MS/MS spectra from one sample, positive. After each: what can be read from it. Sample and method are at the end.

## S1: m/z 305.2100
81.0701; 35 C6H9+,
93.0700; 23 C7H9+,
95.0856; 35 C7H11+,
107.0857; 26 C8H11+,
109.1012; 24 C8H13+,
119.0856; 23 C9H11+,
121.1012; 21 C9H13+,
123.1170; 22 C9H15+,
137.0599; 36 C8H9O2+,
147.1169; 25 C11H15+,
171.1168; 20 C13H15+,
227.1797; 24 C17H23+ (C2H6O3 lost),
245.1901; 74 C17H25O+ (C2H4O2 lost),
273.1850; 100 C18H25O2+ (CH4O lost)
Annotation: Composition C19H29O3+; not identified further. It comes off at 629 s.

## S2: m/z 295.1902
85.0649; 32 C5H9O+,
95.0855; 6 C7H11+,
109.1013; 4,
159.1169; 4,
161.0961; 4,
179.1067; 5 C11H15O2+,
193.1227; 5 C12H17O2+,
207.1387; 6 C13H19O2+ (C4H8O2 lost),
211.1330; 4,
217.1870; 6,
219.1382; 36 C14H19O2+ (C3H8O2 lost),
245.2264; 5,
263.1645; 100 C16H23O3+ (CH4O lost),
263.1914; 12
Annotation: C17H27O4+; most likely C17H26O4 as [M+H]+. No structure assigned. It comes off at 630 s.

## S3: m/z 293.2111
91.0542; 4,
105.0699; 5 C8H9+,
131.0855; 6 C10H11+,
145.1012; 25 C11H13+,
147.1167; 5 C11H15+,
149.0597; 12 C9H9O2+,
159.1168; 59 C12H15+,
173.1325; 23 C13H17+,
191.1065; 6 C12H15O2+,
205.1224; 12 C13H17O2+ (C5H12O lost),
215.1796; 66 C16H23+ (C2H6O3 lost),
233.1900; 18 C16H25O+ (C2H4O2 lost),
261.1847; 100 C17H25O2+ (CH4O lost),
293.2146; 6 precursor
Annotation: Composition C18H29O3+; not identified further. It comes off at 630 s.

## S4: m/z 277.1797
97.0649; 5 C6H9O+,
119.0856; 5 C9H11+,
133.1012; 5 C10H13+,
135.0805; 5 C9H11O+,
147.0805; 7 C10H11O+,
161.0962; 42 C11H13O+,
175.1119; 3 C12H15O+,
179.1067; 7 C11H15O2+ (C6H10O lost),
185.1325; 4 C14H17+ (C3H8O3 lost),
203.1432; 76 C14H19O+ (C3H6O2 lost),
217.1589; 17 C15H21O+ (C2H4O2 lost),
221.1175; 32 C13H17O3+ (C4H8 lost),
245.1535; 8 C16H21O2+ (CH4O lost),
277.1798; 100 precursor
Annotation: Composition C17H25O3+; not identified further. It comes off at 632 s.

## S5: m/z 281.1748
81.0701; 6 C6H9+,
87.0442; 6 C4H7O2+,
93.0700; 4,
95.0855; 5 C7H11+,
105.0700; 3,
109.0649; 11 C7H9O+,
115.0391; 52 C5H7O3+,
119.0855; 4 C9H11+,
133.1013; 5 C10H13+,
161.0962; 4 C11H13O+,
193.1223; 15 C12H17O2+ (C4H8O2 lost),
221.1539; 3,
249.1487; 100 C15H21O3+ (CH4O lost),
249.1849; 4
Annotation: C16H25O4+; most likely C16H24O4 as [M+H]+. No structure assigned. It comes off at 636 s.

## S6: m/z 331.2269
95.0855; 13 C7H11+,
105.0699; 11 C8H9+,
133.0648; 10 C9H9O+,
147.0805; 8 C10H11O+,
155.0856; 11 C12H11+,
159.1169; 8 C12H15+,
169.1012; 8 C13H13+,
173.0962; 10 C12H13O+,
201.1274; 8 C14H17O+,
203.1432; 7 C14H19O+,
215.1432; 18 C15H19O+,
281.1898; 15 C20H25O+ (CH6O2 lost),
299.2003; 100 C20H27O2+ (CH4O lost),
331.2293; 17 precursor
Annotation: Level 3: related to the [M+H-H2O]+ ion of prostaglandin J2, CCCCCC(O)C=CC1=C(C=CCCCCC(=O)O)CCC1=O, with +CH2 (+14.0157 Da). (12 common, 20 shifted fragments) That gives C21H31O3+. The formula is firmer than the structure. It comes off at 641 s.

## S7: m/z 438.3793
83.0858; 3,
85.1014; 30 C6H13+,
89.0598; 100,
99.1169; 4,
111.1170; 3,
133.0861; 74,
151.0966; 6 C6H15O4+,
177.1124; 14,
195.1227; 4 C8H19O5+,
239.1491; 47 C10H23O6+,
421.3529; 34 C23H49O6+ (NH3 lost)
Annotation: C23H52NO6+; most likely C23H48O6 as [M+NH4]+. No structure assigned. It comes off at 655 s.
Ranked candidates for C23H48O6 [M+NH4]+: 2-[2-[2-[2-(2-tridecoxyethoxy)ethoxy]ethoxy]ethoxy]ethanol, CCCCCCCCCCCCCOCCOCCOCCOCCOCCO, p=30%; other, p=70%

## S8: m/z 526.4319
85.1014; 24 C6H13+,
87.0443; 5 C4H7O2+,
89.0598; 100,
117.0910; 6 C6H13O2+,
133.0861; 76,
177.1124; 23,
183.2112; 6 C13H27+,
221.1381; 5,
227.2009; 10 C14H27O2+,
239.1483; 4 C10H23O6+,
283.1744; 4 C12H27O7+,
327.2015; 23 C14H31O8+,
447.3471; 5,
509.4049; 12 C27H57O8+ (NH3 lost)
Annotation: C27H60NO8+; most likely C27H56O8 as [M+NH4]+. No structure assigned. Likely class: Organooxygen compounds. It comes off at 659 s.
Ranked candidates for C27H56O8 [M+NH4]+: CCCCCCCCCCCCCOCCOCCOCCOCCOCCOCCOCCO, p=19%; CCCCCCCCCCCC(C)OCCOCCOCCOCCOCCOCCOCCO (in silico), p=10%; other, p=71%

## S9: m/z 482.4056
85.1014; 23 C6H13+,
89.0599; 100,
133.0861; 66,
177.1124; 22,
183.2110; 5 C13H27+,
195.1231; 4,
227.2009; 4,
239.1487; 4,
283.1751; 34 C12H27O7+,
447.3484; 4,
465.3794; 16 C25H53O7+ (NH3 lost)
Annotation: C25H56NO7+; most likely C25H52O7 as [M+NH4]+. No structure assigned. Likely class: Organooxygen compounds. It comes off at 660 s.
Ranked candidates for C25H52O7 [M+NH4]+: CCCCCCCCCCCCCOCCOCCOCCOCCOCCOCCO, p=30%; CC(C)CCCCCCCCCCOCCOCCOCCOCCOCCOCCO, p=9%; other, p=61%

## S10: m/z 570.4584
85.1013; 7 C6H13+,
87.0442; 4 C4H7O2+,
89.0598; 100 C4H9O2+,
133.0861; 72 C6H13O3+,
177.1124; 24 C8H17O4+,
221.1384; 4,
223.0639; 8,
225.0432; 7,
227.2008; 15 C14H27O2+,
283.1748; 4 C12H27O7+,
299.0616; 17,
327.2007; 4,
371.2279; 27 C16H35O9+,
447.3455; 3
Annotation: C29H64NO9+; most likely C29H60O9 as [M+NH4]+. No structure assigned. It comes off at 660 s.
Ranked candidates for C29H60O9 [M+NH4]+: CCCCCCCCCCCCCOCCOCCOCCOCCOCCOCCOCCOCCO, p=30%; CC(C)CCCCCCCCCCOCCOCCOCCOCCOCCOCCOCCOCCO, p=7%; other, p=63%

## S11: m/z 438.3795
85.1013; 17 C6H13+,
89.0598; 100,
133.0860; 71,
151.0967; 6 C6H15O4+,
177.1124; 12,
195.1229; 5 C8H19O5+,
239.1491; 57 C10H23O6+,
421.3525; 16 C23H49O6+ (NH3 lost)
Annotation: C23H52NO6+; most likely C23H48O6 as [M+NH4]+. No structure assigned. It comes off at 661 s.
Ranked candidates for C23H48O6 [M+NH4]+: 2-[2-[2-[2-(2-tridecoxyethoxy)ethoxy]ethoxy]ethoxy]ethanol, CCCCCCCCCCCCCOCCOCCOCCOCCOCCO, p=30%; other, p=70%

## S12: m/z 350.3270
85.1014; 28 C6H13+,
89.0598; 86,
107.0704; 7 C4H11O3+,
117.0547; 22 C5H9O3+,
133.0861; 17,
151.0967; 100 C6H15O4+,
179.0918; 4,
333.3000; 8 C19H41O4+ (NH3 lost)
Annotation: C19H44NO4+; most likely C19H40O4 as [M+NH4]+. No structure assigned. Likely class: Organooxygen compounds. It comes off at 661 s.
Ranked candidates for C19H40O4 [M+NH4]+: 2-[2-(2-tridecoxyethoxy)ethoxy]ethanol, CCCCCCCCCCCCCOCCOCCOCCO, p=48%; other, p=52%

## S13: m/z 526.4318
85.1014; 11 C6H13+,
87.0442; 4,
89.0599; 100,
133.0861; 71,
177.1124; 20,
183.2110; 3,
221.1385; 3,
227.2006; 3,
239.1492; 4 C10H23O6+,
283.1751; 4,
327.2015; 25 C14H31O8+,
447.3483; 3,
509.4053; 7 C27H57O8+ (NH3 lost)
Annotation: C27H60NO8+; most likely C27H56O8 as [M+NH4]+. No structure assigned. It comes off at 664 s.
Ranked candidates for C27H56O8 [M+NH4]+: CCCCCCCCCCCCCOCCOCCOCCOCCOCCOCCOCCO, p=19%; CCCCCCCCCCCC(C)OCCOCCOCCOCCOCCOCCOCCO (in silico), p=10%; other, p=71%

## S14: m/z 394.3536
85.1014; 14 C6H13+,
89.0599; 95,
107.0704; 8 C4H11O3+,
133.0861; 55,
151.0967; 10 C6H15O4+,
177.1124; 12,
195.1230; 100 C8H19O5+,
377.3269; 10 C21H45O5+ (NH3 lost)
Annotation: C21H48NO5+; most likely C21H44O5 as [M+NH4]+. No structure assigned. Likely class: Organooxygen compounds. It comes off at 666 s.
Ranked candidates for C21H44O5 [M+NH4]+: 2-[2-[2-(2-tridecoxyethoxy)ethoxy]ethoxy]ethanol, CCCCCCCCCCCCCOCCOCCOCCOCCO, p=13%; 2-[2-[2-(2-tridecan-7-yloxyethoxy)ethoxy]ethoxy]ethanol, CCCCCCC(CCCCCC)OCCOCCOCCOCCO, p=6%; CCCCCCCCCCCC(C)OCCOCCOCCOCCO (in silico), p=4%; other, p=77%

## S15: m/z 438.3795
85.1014; 13 C6H13+,
89.0598; 100,
107.0704; 3,
133.0860; 70,
151.0966; 7 C6H15O4+,
177.1123; 13,
195.1228; 5 C8H19O5+,
239.1491; 48 C10H23O6+,
421.3528; 20 C23H49O6+ (NH3 lost)
Annotation: C23H52NO6+; most likely C23H48O6 as [M+NH4]+. No structure assigned. It comes off at 667 s.
Ranked candidates for C23H48O6 [M+NH4]+: 2-[2-[2-[2-(2-tridecoxyethoxy)ethoxy]ethoxy]ethoxy]ethanol, CCCCCCCCCCCCCOCCOCCOCCOCCOCCO, p=30%; other, p=70%

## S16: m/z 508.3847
81.0702; 9 C6H9+,
89.0599; 7 C4H9O2+,
95.0856; 7 C7H11+,
99.0441; 30 C5H7O2+,
107.0852; 7 C8H11+,
109.1015; 10 C8H13+,
115.0391; 29 C5H7O3+,
119.0859; 8 C9H11+,
159.0655; 100 C7H11O4+,
211.1478; 6 C16H19+,
218.7784; 5,
261.1852; 8 C17H25O2+,
277.1324; 6,
505.9977; 5
Annotation: C26H54NO8+; most likely C26H50O8 as [M+NH4]+. No structure assigned. It comes off at 683 s.
Ranked candidates for C26H50O8 [M+NH4]+: CCCCCCCCCCCCCOCCOCCOCCOCCOC(=O)CCC(=O)OC (in silico), p=19%; other, p=81%

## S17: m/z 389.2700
81.0701; 11 C6H9+,
93.0700; 10 C7H9+,
95.0856; 18 C7H11+,
107.0856; 15 C8H11+,
119.0857; 11 C9H11+,
121.1013; 12 C9H13+,
133.1013; 10 C10H13+,
147.1170; 10 C11H15+,
161.1327; 12 C12H17+,
165.1276; 12,
173.1327; 12 C13H17+,
191.1432; 14,
339.2687; 18,
357.2794; 100
Annotation: Level 3: related to the [M+H-H2O]+ ion of ChenoDeoxyCholic acid, CC(CCC(=O)O)C1CCC2C3C(O)CC4CC(O)CCC4(C)C3CCC12C, with +O -H2 (+13.9793 Da). 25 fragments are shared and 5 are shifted. Ion formula C24H37O4+. The scaffold is a hypothesis. It comes off at 685 s.

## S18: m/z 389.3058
81.0701; 14 C6H9+,
93.0701; 15 C7H9+,
95.0857; 18 C7H11+,
105.0699; 11 C8H9+,
107.0857; 15 C8H11+,
119.0855; 14 C9H11+,
121.1014; 11 C9H13+,
145.1012; 12 C11H13+,
161.1326; 15 C12H17+,
223.0639; 12,
225.0432; 14,
299.0613; 12,
339.2690; 15 C24H35O+ (CH6O2 lost),
357.2797; 100 C24H37O2+ (CH4O lost)
Annotation: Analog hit: Deoxycholic acid | CC(CCC(=O)O)C1CCC2C3CCC4CC(O)CCC4(C)C3CC(O)C12C | [M+H-H2O]+ | delta +14.0157 | +CH2. (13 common, 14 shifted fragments) Ion formula C25H41O3+. Treat the relationship as a lead only. It comes off at 690 s.

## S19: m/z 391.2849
81.0701; 8 C6H9+,
83.0857; 7 C6H11+,
85.0650; 16 C5H9O+,
93.0699; 7 C7H9+,
95.0856; 6 C7H11+,
149.1327; 20 C11H17+,
167.1433; 11 C11H19O+,
177.1275; 11 C12H17O+,
191.1068; 33 C12H15O2+,
203.1432; 11 C14H19O+,
245.1749; 20 C13H25O4+,
275.2006; 100 C18H27O2+,
359.2585; 33 C23H35O3+ (CH4O lost),
391.2841; 15 precursor
Annotation: Best ion formula, uncertain: C24H39O4+. It comes off at 699 s.

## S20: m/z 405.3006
81.0701; 10 C6H9+,
85.0651; 27 C5H9O+,
95.0855; 12 C7H11+,
105.0700; 4,
109.0651; 10 C7H9O+,
135.1170; 4 C10H15+,
165.1278; 4,
171.1174; 4 C13H15+,
177.1264; 4,
189.1280; 11 C13H17O+,
193.1229; 14 C12H17O2+,
207.1382; 4 C13H19O2+,
289.2161; 100 C19H29O2+,
373.2743; 31 C24H37O3+ (CH4O lost)
Annotation: Composition C25H41O4+; not identified further. It comes off at 699 s.

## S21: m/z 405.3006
81.0700; 5 C6H9+,
85.0648; 12 C5H9O+,
95.0855; 8 C7H11+,
107.0856; 5 C8H11+,
119.0854; 4 C9H11+,
133.1012; 8 C10H13+,
275.2000; 19 C18H27O2+,
289.2160; 100 C19H29O2+,
331.2633; 4 C22H35O2+ (C3H6O2 lost),
345.3160; 4,
359.2950; 14 C24H39O2+ (CH2O2 lost),
373.2718; 11,
373.3110; 45,
405.2969; 16 precursor
Annotation: Composition C25H41O4+; not identified further. It comes off at 718 s.

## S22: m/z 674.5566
81.0699; 9 C6H9+,
85.1014; 9 C6H13+,
95.0854; 20 C7H11+,
99.0804; 7 C6H11O+,
113.0961; 22 C7H13O+,
121.1011; 8 C9H13+,
141.1270; 7 C9H17O+,
165.1279; 8 C11H17O+,
199.1693; 18 C12H23O2+,
277.2162; 100 C18H29O2+,
295.2264; 95 C18H31O3+,
309.2424; 84 C19H33O3+,
327.2517; 8,
371.1634; 8
Annotation: C38H76NO8+; most likely C38H72O8 as [M+NH4]+. No structure assigned. It comes off at 719 s.

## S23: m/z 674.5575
81.0700; 19 C6H9+,
85.1013; 9 C6H13+,
95.0856; 22 C7H11+,
99.0803; 16 C6H11O+,
113.0960; 19 C7H13O+,
121.1012; 16 C9H13+,
139.1119; 19 C9H15O+,
185.1173; 16 C10H17O3+,
199.1693; 17 C12H23O2+,
217.1442; 25 C11H21O4+,
277.2164; 82 C18H29O2+,
295.2270; 66 C18H31O3+,
309.2422; 100 C19H33O3+,
327.2535; 28 C19H35O4+
Annotation: Composition C38H76NO8+; not identified further. It comes off at 737 s.

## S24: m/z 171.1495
83.0858; 11 C6H11+ (C3H8N2O lost),
89.0711; 74 C3H9N2O+ (C6H10 lost),
171.1493; 100 precursor
Annotation: C9H19N2O+; most likely C9H18N2O as [M+H]+. No structure assigned. It comes off at 781 s.

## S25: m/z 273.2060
83.0492; 10 C5H7O+,
97.0649; 8 C6H9O+,
101.0599; 12 C5H9O2+,
111.0441; 75 C6H7O2+,
115.0754; 60 C6H11O2+,
129.0546; 37 C6H9O3+,
143.0703; 67 C7H11O3+,
147.0655; 9 C6H11O4+,
161.0809; 100 C7H13O4+,
208.9561; 6
Annotation: C15H29O4+; most likely C15H28O4 as [M+H]+. No structure assigned. It comes off at 802 s.

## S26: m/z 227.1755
83.0859; 4 C6H11+,
90.9769; 4,
100.1121; 100 C6H14N+,
209.1652; 34 C12H21N2O+ (H2O lost),
227.1757; 53 precursor
Annotation: Composition C12H23N2O2+; not identified further. It comes off at 803 s.

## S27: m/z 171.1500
83.0856; 12 C6H11+ (C3H8N2O lost),
88.9526; 34,
89.0710; 69 C3H9N2O+ (C6H10 lost),
93.0697; 3 C7H9+ (C2H10N2O lost),
97.0076; 4,
106.9631; 8,
111.0441; 5,
111.0804; 3 C7H11O+ (C2H8N2 lost),
124.9738; 5,
130.0082; 3,
147.9451; 3,
147.9707; 4,
148.0179; 3,
171.1492; 100 precursor
Annotation: C9H19N2O+; most likely C9H18N2O as [M+H]+. No structure assigned. It comes off at 804 s.

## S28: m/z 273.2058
83.0493; 11 C5H7O+,
97.0650; 9 C6H9O+,
101.0598; 11 C5H9O2+,
111.0441; 74 C6H7O2+,
115.0754; 60 C6H11O2+,
129.0546; 41 C6H9O3+,
143.0704; 62 C7H11O3+,
147.0649; 8 C6H11O4+,
161.0809; 100 C7H13O4+,
208.9553; 4
Annotation: C15H29O4+; most likely C15H28O4 as [M+H]+. No structure assigned. It comes off at 807 s.

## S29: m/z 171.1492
83.0857; 13 C6H11+ (C3H8N2O lost),
88.9527; 22,
89.0710; 72 C3H9N2O+ (C6H10 lost),
93.0698; 3 C7H9+ (C2H10N2O lost),
97.0077; 3,
97.0648; 3,
106.9632; 6,
107.0860; 3 C8H11+ (CH8N2O lost),
111.0441; 6,
111.0804; 4 C7H11O+ (C2H8N2 lost),
125.0965; 3,
147.9454; 3,
148.0182; 3,
171.1493; 100 precursor
Annotation: C9H19N2O+; most likely C9H18N2O as [M+H]+. No structure assigned. It comes off at 810 s.

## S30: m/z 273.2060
83.0493; 11 C5H7O+,
97.0649; 8 C6H9O+,
101.0598; 11 C5H9O2+,
111.0441; 78 C6H7O2+,
115.0754; 61 C6H11O2+,
129.0547; 42 C6H9O3+,
143.0704; 63 C7H11O3+,
147.0654; 7 C6H11O4+,
161.0810; 100 C7H13O4+
Annotation: C15H29O4+; most likely C15H28O4 as [M+H]+. No structure assigned. Likely class: Fatty Acyls. It comes off at 813 s.

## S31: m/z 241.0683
101.0599; 51 C5H9O2+,
107.0856; 28,
111.0440; 27 C6H7O2+,
121.1014; 38,
135.0805; 54,
163.0759; 70,
163.1118; 30,
167.0705; 33 C9H11O3+ (H3NaO3 lost),
177.0908; 26,
181.0477; 78 C7H10NaO4+ (C2H4O2 lost),
181.0859; 50,
223.0973; 32,
223.1336; 37,
241.0684; 100 precursor
Annotation: C9H14NaO6+; most likely C9H14O6 as [M+Na]+. No structure assigned. It comes off at 813 s.
Ranked candidates for C9H14O6 [M+Na]+: triacetin, CC(=O)OCC(COC(C)=O)OC(C)=O, p=16%; other, p=84%

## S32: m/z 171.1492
83.0857; 13 C6H11+ (C3H8N2O lost),
88.9526; 14,
89.0710; 70 C3H9N2O+ (C6H10 lost),
93.0698; 4 C7H9+ (C2H10N2O lost),
97.0647; 3 C6H9O+ (C3H10N2 lost),
106.9631; 4,
107.0856; 4 C8H11+ (CH8N2O lost),
111.0440; 6,
111.0805; 4 C7H11O+ (C2H8N2 lost),
124.9734; 3,
125.0961; 3 C8H13O+ (CH6N2 lost),
147.9702; 3,
148.0183; 3,
171.1493; 100 precursor
Annotation: C9H19N2O+; most likely C9H18N2O as [M+H]+. No structure assigned. It comes off at 815 s.

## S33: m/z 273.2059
83.0493; 10 C5H7O+,
97.0648; 9 C6H9O+,
101.0597; 12 C5H9O2+,
111.0441; 76 C6H7O2+,
115.0754; 59 C6H11O2+,
129.0546; 44 C6H9O3+,
143.0703; 70 C7H11O3+,
147.0653; 8 C6H11O4+,
161.0809; 100 C7H13O4+
Annotation: C15H29O4+; most likely C15H28O4 as [M+H]+. No structure assigned. Likely class: Fatty Acyls. It comes off at 818 s.

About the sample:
Source given for the study: environmental samples
Instrument: Q Exactive
This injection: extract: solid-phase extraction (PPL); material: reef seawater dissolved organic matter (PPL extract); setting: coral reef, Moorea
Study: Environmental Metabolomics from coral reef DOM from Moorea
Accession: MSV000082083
